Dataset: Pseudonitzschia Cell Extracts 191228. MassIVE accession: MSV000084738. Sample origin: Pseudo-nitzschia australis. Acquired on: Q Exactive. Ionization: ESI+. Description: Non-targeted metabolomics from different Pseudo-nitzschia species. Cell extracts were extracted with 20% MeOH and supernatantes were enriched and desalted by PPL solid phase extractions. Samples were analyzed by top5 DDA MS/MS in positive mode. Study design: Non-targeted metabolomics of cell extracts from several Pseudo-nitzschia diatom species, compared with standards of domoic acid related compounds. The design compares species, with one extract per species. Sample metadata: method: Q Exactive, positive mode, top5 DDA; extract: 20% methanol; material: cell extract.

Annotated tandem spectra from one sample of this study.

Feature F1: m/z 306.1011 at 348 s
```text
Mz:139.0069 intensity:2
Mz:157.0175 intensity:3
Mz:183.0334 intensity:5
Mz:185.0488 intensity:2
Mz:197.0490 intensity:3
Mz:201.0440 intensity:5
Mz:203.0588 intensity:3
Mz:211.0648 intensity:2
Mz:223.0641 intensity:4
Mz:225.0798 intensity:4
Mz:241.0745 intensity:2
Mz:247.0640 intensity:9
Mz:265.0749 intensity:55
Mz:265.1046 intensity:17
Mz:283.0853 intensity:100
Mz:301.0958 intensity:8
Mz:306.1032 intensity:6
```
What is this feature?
Unassigned.

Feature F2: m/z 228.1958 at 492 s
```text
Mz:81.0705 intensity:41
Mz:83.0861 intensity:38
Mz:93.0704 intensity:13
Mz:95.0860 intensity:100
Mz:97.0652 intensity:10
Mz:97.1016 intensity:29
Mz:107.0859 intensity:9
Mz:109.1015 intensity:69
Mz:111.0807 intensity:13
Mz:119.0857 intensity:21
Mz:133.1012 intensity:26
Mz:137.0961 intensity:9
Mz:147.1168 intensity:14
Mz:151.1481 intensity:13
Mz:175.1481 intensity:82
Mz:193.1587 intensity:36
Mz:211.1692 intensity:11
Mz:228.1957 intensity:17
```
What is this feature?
Ion formula C13H26NO2+; adduct and structure open. Likely class: Fatty Acyls.

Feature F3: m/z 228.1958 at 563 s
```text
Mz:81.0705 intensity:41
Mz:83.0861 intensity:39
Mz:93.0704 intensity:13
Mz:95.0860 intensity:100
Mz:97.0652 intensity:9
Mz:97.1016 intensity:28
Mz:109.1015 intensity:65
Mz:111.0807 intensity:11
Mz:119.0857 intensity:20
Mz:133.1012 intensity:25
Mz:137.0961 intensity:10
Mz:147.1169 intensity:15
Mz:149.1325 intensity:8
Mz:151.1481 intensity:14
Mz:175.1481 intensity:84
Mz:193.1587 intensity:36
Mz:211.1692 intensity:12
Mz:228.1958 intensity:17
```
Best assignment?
Ion formula C13H26NO2+; adduct and structure open. Likely class: Fatty Acyls.
